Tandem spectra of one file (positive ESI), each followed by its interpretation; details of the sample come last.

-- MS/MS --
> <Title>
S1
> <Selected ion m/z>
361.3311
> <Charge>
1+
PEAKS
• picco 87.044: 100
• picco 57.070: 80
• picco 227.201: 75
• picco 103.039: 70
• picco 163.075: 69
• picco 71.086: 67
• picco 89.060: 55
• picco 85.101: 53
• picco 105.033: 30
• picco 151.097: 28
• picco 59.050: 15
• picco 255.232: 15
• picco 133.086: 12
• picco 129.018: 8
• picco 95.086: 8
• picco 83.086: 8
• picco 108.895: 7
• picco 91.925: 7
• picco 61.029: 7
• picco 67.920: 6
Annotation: Ion formula C21H45O4+; adduct and structure open. This ion alone may not settle the call. (p = 0.96). tR 5.8 min.
Peak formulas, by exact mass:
  57.070 = C4H9+
  59.050 = C3H7O+
  61.029 = C2H5O2+
  71.086 = C5H11+
  83.086 = C6H11+
  85.101 = C6H13+
  87.044 = C4H7O2+
  95.086 = C7H11+
  103.039 = C4H7O3+
  151.097 = C6H15O4+

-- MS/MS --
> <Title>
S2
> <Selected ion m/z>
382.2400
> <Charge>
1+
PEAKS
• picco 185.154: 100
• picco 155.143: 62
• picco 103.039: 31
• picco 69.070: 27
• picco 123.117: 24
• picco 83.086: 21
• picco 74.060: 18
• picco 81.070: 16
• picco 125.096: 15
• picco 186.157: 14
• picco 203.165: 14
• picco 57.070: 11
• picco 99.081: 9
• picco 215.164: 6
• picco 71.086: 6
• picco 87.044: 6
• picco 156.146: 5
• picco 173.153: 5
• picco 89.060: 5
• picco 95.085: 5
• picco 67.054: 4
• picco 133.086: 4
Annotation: C17H36NO8+; most likely C17H32O8 as [M+NH4]+. No structure assigned. (p = 0.92). tR 5.9 min.
Peak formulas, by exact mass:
  57.070 = C4H9+
  67.054 = C5H7+
  69.070 = C5H9+
  71.086 = C5H11+
  81.070 = C6H9+
  83.086 = C6H11+
  87.044 = C4H7O2+
  89.060 = C4H9O2+
  95.085 = C7H11+
  99.081 = C6H11O+
  103.039 = C4H7O3+
  123.117 = C9H15+
  125.096 = C8H13O+
  133.086 = C6H13O3+
  155.143 = C10H19O+
  173.153 = C10H21O2+
  185.154 = C11H21O2+ loss of C6H15NO6
  203.165 = C11H23O3+ loss of C6H13NO5
  215.164 = C12H23O3+ loss of C5H13NO5

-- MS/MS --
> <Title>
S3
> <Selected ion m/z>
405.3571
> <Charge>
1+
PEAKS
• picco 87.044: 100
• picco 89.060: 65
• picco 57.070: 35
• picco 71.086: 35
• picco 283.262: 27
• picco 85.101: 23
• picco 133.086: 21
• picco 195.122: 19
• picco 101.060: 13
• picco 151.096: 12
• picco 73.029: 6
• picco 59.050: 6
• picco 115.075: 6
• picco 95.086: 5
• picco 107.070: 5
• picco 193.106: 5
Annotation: C23H49O5+; most likely C23H48O5 as [M+H]+. No structure assigned. (p = 0.92). tR 5.8 min.
Peak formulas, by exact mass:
  57.070 = C4H9+
  59.050 = C3H7O+
  71.086 = C5H11+
  73.029 = C3H5O2+
  85.101 = C6H13+
  87.044 = C4H7O2+
  95.086 = C7H11+
  101.060 = C5H9O2+
  107.070 = C4H11O3+
  115.075 = C6H11O2+
  151.096 = C6H15O4+
  193.106 = C8H17O5+
  195.122 = C8H19O5+
Structure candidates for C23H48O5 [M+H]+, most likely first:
  2-[2-[2-(2-pentadecoxyethoxy)ethoxy]ethoxy]ethanol, CCCCCCCCCCCCCCCOCCOCCOCCOCCO: 0.30
  CC(C)CCCC(C)CCCC(C)CCOCCOCCOCCOCCO: 0.04
  other: 0.66

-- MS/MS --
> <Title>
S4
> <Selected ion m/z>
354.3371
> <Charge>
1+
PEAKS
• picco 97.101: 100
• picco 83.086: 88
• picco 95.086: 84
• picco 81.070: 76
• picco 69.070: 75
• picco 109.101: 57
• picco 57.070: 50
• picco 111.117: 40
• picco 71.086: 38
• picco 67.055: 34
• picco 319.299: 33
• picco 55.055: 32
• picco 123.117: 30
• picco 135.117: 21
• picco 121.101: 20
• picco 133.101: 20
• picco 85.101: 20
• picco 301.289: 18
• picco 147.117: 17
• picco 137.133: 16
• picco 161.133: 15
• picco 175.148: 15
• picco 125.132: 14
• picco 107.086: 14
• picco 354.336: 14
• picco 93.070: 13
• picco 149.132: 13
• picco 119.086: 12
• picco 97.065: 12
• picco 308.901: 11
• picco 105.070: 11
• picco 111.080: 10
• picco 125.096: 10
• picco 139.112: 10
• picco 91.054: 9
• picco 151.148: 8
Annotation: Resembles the [M+H]+ spectrum of FA 22:1 amide (m/z 338.3417); the precursor differs by +O. So [M+H]+ of C22H43NO2. Treat the relationship as a lead only. tR 5.7 min.
Peak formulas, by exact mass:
  55.055 = C4H7+
  57.070 = C4H9+
  67.055 = C5H7+
  69.070 = C5H9+
  71.086 = C5H11+
  81.070 = C6H9+
  83.086 = C6H11+
  85.101 = C6H13+
  93.070 = C7H9+
  95.086 = C7H11+
  97.065 = C6H9O+
  97.101 = C7H13+
  107.086 = C8H11+
  109.101 = C8H13+
  111.080 = C7H11O+
  111.117 = C8H15+
  121.101 = C9H13+
  123.117 = C9H15+
  125.096 = C8H13O+
  125.132 = C9H17+
  135.117 = C10H15+
  137.133 = C10H17+
  139.112 = C9H15O+
  149.132 = C11H17+
  319.299 = C22H39O+ loss of H2O + NH3
  354.336 = C22H44NO2+ (precursor)

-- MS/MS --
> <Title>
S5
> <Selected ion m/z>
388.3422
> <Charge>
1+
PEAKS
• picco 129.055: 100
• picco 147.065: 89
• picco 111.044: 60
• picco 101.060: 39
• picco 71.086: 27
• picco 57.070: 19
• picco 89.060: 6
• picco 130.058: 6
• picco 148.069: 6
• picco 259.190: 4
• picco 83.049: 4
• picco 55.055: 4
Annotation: Di(2-ethylhexyl) adipate, CCCCC(CC)COC(=O)CCCCC(=O)OCC(CC)CCCC or a close isomer (C22H42O4, [M+NH4]+). (p = 0.95). tR 5.9 min.
Peak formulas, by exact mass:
  55.055 = C4H7+
  57.070 = C4H9+
  71.086 = C5H11+
  83.049 = C5H7O+
  101.060 = C5H9O2+
  111.044 = C6H7O2+
  129.055 = C6H9O3+
  147.065 = C6H11O4+
  259.190 = C14H27O4+ loss of C8H19N
Structure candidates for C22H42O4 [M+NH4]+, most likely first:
  Di(2-ethylhexyl) adipate, CCCCC(CC)COC(=O)CCCCC(=O)OCC(CC)CCCC: 0.46
  other: 0.54

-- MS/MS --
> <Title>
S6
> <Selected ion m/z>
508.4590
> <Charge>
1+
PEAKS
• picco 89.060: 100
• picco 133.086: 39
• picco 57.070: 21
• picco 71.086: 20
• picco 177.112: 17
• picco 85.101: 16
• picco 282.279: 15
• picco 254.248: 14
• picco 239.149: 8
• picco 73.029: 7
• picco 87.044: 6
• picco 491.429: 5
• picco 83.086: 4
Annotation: C28H62NO6+; most likely C28H58O6 as [M+NH4]+. No structure assigned. Class: Organooxygen compounds. (p = 0.91). tR 6.1 min.
Peak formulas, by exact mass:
  57.070 = C4H9+
  71.086 = C5H11+
  73.029 = C3H5O2+
  83.086 = C6H11+
  85.101 = C6H13+
  87.044 = C4H7O2+
  239.149 = C10H23O6+
  254.248 = C16H32NO+
  491.429 = C28H59O6+ loss of NH3
Structure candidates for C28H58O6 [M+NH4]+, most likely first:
  2-[2-[2-[2-(2-octadecoxyethoxy)ethoxy]ethoxy]ethoxy]ethanol, CCCCCCCCCCCCCCCCCCOCCOCCOCCOCCOCCO: 0.49
  other: 0.51

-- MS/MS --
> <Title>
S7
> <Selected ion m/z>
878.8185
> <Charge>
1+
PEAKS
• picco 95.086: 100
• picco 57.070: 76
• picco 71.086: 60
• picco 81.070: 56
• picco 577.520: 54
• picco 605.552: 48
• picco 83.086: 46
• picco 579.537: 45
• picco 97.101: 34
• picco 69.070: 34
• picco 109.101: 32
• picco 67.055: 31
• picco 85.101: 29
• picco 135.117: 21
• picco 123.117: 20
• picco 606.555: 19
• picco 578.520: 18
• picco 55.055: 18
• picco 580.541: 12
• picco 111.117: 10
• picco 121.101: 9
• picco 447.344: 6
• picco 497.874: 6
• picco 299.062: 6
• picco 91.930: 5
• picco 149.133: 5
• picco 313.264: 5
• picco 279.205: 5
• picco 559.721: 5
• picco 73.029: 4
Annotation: triacylglycerol; TG 52:1; C55H104O6; [M+NH4]+. tR 6.3 min.
Peak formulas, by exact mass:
  55.055 = C4H7+
  57.070 = C4H9+
  67.055 = C5H7+
  69.070 = C5H9+
  71.086 = C5H11+
  73.029 = C3H5O2+
  81.070 = C6H9+
  83.086 = C6H11+
  85.101 = C6H13+
  95.086 = C7H11+
  97.101 = C7H13+
  109.101 = C8H13+
  111.117 = C8H15+
  121.101 = C9H13+
  123.117 = C9H15+
  135.117 = C10H15+
  149.133 = C11H17+
  447.344 = C28H47O4+
  577.520 = C37H69O4+
  578.520 = C36H68NO4+
  579.537 = C37H71O4+
  605.552 = C39H73O4+

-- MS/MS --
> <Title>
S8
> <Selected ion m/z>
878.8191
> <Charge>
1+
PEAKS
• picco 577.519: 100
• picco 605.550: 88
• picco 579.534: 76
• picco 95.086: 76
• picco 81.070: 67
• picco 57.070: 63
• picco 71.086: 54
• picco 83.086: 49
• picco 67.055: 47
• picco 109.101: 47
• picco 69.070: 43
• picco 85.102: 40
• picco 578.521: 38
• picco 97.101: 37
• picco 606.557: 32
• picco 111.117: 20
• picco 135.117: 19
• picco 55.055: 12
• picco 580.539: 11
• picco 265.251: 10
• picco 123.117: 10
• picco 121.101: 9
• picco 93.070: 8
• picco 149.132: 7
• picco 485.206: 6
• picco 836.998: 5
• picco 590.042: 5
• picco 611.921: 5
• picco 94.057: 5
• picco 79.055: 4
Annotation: Lipid: TG 52:1 (C55H104O6, [M+NH4]+). tR 6.7 min.
Peak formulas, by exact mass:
  55.055 = C4H7+
  57.070 = C4H9+
  67.055 = C5H7+
  69.070 = C5H9+
  71.086 = C5H11+
  79.055 = C6H7+
  81.070 = C6H9+
  83.086 = C6H11+
  85.102 = C6H13+
  93.070 = C7H9+
  95.086 = C7H11+
  97.101 = C7H13+
  109.101 = C8H13+
  111.117 = C8H15+
  121.101 = C9H13+
  123.117 = C9H15+
  135.117 = C10H15+
  149.132 = C11H17+
  265.251 = C18H33O+
  577.519 = C37H69O4+
  579.534 = C37H71O4+
  605.550 = C39H73O4+

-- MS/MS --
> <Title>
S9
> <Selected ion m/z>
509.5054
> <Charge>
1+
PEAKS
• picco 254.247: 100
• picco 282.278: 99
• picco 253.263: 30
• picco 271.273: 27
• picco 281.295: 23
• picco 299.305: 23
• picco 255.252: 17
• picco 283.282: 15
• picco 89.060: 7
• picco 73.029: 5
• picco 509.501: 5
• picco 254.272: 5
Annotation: C32H65N2O2+; most likely C32H64N2O2 as [M+H]+. No structure assigned. (p = 0.93). tR 7.2 min.
Peak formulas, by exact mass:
  73.029 = C3H5O2+
  253.263 = C16H33N2+
  254.247 = C16H32NO+
  271.273 = C16H35N2O+
  281.295 = C18H37N2+
  282.278 = C18H36NO+
  299.305 = C18H39N2O+
  509.501 = C32H65N2O2+ (precursor)
Structure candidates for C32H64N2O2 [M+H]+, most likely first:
  N-[2-(tetradecanoylamino)ethyl]hexadecanamide, CCCCCCCCCCCCCCCC(=O)NCCNC(=O)CCCCCCCCCCCCC: 0.50
  other: 0.50

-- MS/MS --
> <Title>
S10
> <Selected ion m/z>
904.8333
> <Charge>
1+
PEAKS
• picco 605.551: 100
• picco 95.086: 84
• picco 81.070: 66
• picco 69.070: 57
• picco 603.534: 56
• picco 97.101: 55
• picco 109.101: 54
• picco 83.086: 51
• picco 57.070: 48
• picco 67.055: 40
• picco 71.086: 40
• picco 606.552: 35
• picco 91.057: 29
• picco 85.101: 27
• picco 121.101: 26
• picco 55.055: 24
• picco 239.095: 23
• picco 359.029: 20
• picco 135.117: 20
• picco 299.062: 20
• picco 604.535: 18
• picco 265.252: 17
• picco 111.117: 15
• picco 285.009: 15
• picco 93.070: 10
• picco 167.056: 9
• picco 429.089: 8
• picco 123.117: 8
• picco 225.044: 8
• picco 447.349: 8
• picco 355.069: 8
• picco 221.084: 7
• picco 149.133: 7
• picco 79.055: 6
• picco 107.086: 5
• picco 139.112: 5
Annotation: Ion formula C57H110NO6+; adduct and structure open. (p = 0.93). tR 6.6 min.
Peak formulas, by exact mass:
  55.055 = C4H7+
  57.070 = C4H9+
  67.055 = C5H7+
  69.070 = C5H9+
  71.086 = C5H11+
  79.055 = C6H7+
  81.070 = C6H9+
  83.086 = C6H11+
  85.101 = C6H13+
  93.070 = C7H9+
  95.086 = C7H11+
  97.101 = C7H13+
  107.086 = C8H11+
  109.101 = C8H13+
  111.117 = C8H15+
  121.101 = C9H13+
  123.117 = C9H15+
  135.117 = C10H15+
  139.112 = C9H15O+
  149.133 = C11H17+
  167.056 = C5H11O6+
  265.252 = C18H33O+
  447.349 = C28H47O4+
  603.534 = C39H71O4+
  605.551 = C39H73O4+

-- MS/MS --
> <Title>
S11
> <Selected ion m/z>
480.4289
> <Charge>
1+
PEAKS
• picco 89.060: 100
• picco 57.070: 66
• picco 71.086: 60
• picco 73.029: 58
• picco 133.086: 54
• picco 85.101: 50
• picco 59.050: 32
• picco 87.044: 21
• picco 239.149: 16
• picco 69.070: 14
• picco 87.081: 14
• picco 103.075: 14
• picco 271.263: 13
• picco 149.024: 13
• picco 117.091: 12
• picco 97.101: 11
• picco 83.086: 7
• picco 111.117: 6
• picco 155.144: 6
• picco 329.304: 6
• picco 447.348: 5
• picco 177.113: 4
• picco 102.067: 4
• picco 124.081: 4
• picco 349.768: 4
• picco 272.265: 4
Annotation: C26H58NO6+; most likely C26H54O6 as [M+NH4]+. No structure assigned. Class: Organooxygen compounds. (p = 0.94). tR 5.9 min.
Peak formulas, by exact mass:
  57.070 = C4H9+
  59.050 = C3H7O+
  69.070 = C5H9+
  71.086 = C5H11+
  73.029 = C3H5O2+
  83.086 = C6H11+
  85.101 = C6H13+
  87.044 = C4H7O2+
  87.081 = C5H11O+
  97.101 = C7H13+
  103.075 = C5H11O2+
  111.117 = C8H15+
  117.091 = C6H13O2+
  155.144 = C10H19O+
  239.149 = C10H23O6+
Structure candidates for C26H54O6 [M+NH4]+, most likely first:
  2-[2-[2-[2-(2-hexadecoxyethoxy)ethoxy]ethoxy]ethoxy]ethanol, CCCCCCCCCCCCCCCCOCCOCCOCCOCCOCCO: 0.48
  other: 0.52

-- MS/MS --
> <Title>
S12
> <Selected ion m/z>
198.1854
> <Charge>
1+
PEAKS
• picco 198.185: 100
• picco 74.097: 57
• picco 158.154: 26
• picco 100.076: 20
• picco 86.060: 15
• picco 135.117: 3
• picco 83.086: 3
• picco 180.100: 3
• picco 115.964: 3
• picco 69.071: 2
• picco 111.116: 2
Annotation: Ion formula C12H24NO+; adduct and structure open. (p = 0.94). tR 6.0 min.
Peak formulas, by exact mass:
  69.071 = C5H9+ loss of C7H15NO
  74.097 = C4H12N+ loss of C8H12O
  83.086 = C6H11+ loss of C6H13NO
  86.060 = C4H8NO+ loss of C8H16
  100.076 = C5H10NO+ loss of C7H14
  111.116 = C8H15+ loss of C4H9NO
  135.117 = C10H15+ loss of C2H9NO
  158.154 = C9H20NO+ loss of C3H4
  198.185 = C12H24NO+ (precursor)

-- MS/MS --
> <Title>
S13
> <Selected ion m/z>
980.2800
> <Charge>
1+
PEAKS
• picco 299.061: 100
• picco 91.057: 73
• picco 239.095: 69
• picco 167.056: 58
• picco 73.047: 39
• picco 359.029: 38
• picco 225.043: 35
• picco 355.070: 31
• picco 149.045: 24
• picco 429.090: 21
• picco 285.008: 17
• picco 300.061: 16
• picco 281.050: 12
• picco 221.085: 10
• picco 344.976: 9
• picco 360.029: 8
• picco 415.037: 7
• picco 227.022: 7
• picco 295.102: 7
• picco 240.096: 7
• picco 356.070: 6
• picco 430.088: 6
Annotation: Unknown. tR 6.3 min.

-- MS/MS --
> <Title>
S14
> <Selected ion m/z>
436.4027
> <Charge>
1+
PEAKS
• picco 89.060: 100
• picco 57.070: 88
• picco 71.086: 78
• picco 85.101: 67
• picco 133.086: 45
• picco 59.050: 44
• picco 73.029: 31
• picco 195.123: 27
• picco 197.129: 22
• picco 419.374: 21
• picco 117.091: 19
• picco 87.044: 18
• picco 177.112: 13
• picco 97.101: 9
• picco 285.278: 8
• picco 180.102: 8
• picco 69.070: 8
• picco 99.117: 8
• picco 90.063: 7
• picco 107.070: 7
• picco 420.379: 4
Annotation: C24H54NO5+; most likely C24H50O5 as [M+NH4]+. No structure assigned. (p = 0.98). tR 5.9 min.
Peak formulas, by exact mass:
  57.070 = C4H9+
  59.050 = C3H7O+
  69.070 = C5H9+
  71.086 = C5H11+
  73.029 = C3H5O2+
  85.101 = C6H13+
  87.044 = C4H7O2+
  97.101 = C7H13+
  99.117 = C7H15+
  107.070 = C4H11O3+
  117.091 = C6H13O2+
  195.123 = C8H19O5+
  419.374 = C24H51O5+ loss of NH3
Structure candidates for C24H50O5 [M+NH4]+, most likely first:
  2-[2-[2-(2-hexadecoxyethoxy)ethoxy]ethoxy]ethanol, CCCCCCCCCCCCCCCCOCCOCCOCCOCCO: 0.43
  other: 0.57

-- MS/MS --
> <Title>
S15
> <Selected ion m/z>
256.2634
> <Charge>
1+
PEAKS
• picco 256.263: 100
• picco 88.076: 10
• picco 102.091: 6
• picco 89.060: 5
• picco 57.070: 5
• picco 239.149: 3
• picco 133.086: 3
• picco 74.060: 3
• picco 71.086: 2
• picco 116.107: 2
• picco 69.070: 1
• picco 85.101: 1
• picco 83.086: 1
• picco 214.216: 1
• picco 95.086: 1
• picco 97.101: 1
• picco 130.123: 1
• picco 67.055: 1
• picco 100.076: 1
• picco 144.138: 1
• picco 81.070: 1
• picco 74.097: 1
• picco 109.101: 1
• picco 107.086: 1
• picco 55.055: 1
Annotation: Ion formula C16H34NO+; adduct and structure open. Class: Fatty Acyls. (p = 1.00). tR 5.6 min.
Peak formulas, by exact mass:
  55.055 = C4H7+
  57.070 = C4H9+ loss of C12H25NO
  67.055 = C5H7+ loss of C11H27NO
  69.070 = C5H9+ loss of C11H25NO
  71.086 = C5H11+ loss of C11H23NO
  74.060 = C3H8NO+ loss of C13H26
  74.097 = C4H12N+ loss of C12H22O
  81.070 = C6H9+ loss of C10H25NO
  83.086 = C6H11+ loss of C10H23NO
  85.101 = C6H13+ loss of C10H21NO
  88.076 = C4H10NO+ loss of C12H24
  95.086 = C7H11+ loss of C9H23NO
  97.101 = C7H13+ loss of C9H21NO
  100.076 = C5H10NO+ loss of C11H24
  102.091 = C5H12NO+ loss of C11H22
  107.086 = C8H11+ loss of C8H23NO
  109.101 = C8H13+ loss of C8H21NO
  116.107 = C6H14NO+ loss of C10H20
  130.123 = C7H16NO+ loss of C9H18
  144.138 = C8H18NO+ loss of C8H16
  214.216 = C13H28NO+ loss of C3H6
  256.263 = C16H34NO+ (precursor)

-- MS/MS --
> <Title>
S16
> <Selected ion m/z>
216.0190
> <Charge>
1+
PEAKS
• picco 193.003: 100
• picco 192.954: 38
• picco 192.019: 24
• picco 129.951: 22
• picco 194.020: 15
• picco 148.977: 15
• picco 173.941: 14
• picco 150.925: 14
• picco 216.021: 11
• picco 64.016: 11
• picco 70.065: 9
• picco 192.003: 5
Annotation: Unknown. tR 7.1 min.

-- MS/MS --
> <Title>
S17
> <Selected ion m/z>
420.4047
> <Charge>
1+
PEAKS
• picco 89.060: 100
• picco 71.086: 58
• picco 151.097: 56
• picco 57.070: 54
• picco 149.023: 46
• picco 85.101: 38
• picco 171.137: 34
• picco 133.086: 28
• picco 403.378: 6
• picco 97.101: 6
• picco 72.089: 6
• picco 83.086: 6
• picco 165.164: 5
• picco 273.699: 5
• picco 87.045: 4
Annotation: C24H54NO4+; most likely C24H50O4 as [M+NH4]+. No structure assigned. (p = 0.96). tR 6.1 min.
Peak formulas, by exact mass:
  57.070 = C4H9+
  71.086 = C5H11+
  83.086 = C6H11+
  85.101 = C6H13+
  87.045 = C4H7O2+
  97.101 = C7H13+
  151.097 = C6H15O4+
  165.164 = C12H21+
  171.137 = C10H19O2+
  403.378 = C24H51O4+ loss of NH3
Structure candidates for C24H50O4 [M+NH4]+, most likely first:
  2-[2-(2-octadecoxyethoxy)ethoxy]ethanol, CCCCCCCCCCCCCCCCCCOCCOCCOCCO: 0.23
  CC(C)CCCCCCCCCCCCCCCOCCOCCOCCO (in silico): 0.04
  other: 0.73

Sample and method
MS platform: Q Exactive
Study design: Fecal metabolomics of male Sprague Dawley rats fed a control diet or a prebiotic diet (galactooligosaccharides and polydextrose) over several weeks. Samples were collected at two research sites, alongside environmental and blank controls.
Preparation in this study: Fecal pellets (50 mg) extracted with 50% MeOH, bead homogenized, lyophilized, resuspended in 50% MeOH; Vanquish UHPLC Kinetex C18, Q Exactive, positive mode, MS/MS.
Sample metadata: run type: standard; material: sulfa drug standard mix (sulfamethazine, sulfamethizole, sulfachloropyridazine, amitriptyline, coumarin 314)
Study: ONR RatStudy
Keywords: Sleep Deprivation
MassIVE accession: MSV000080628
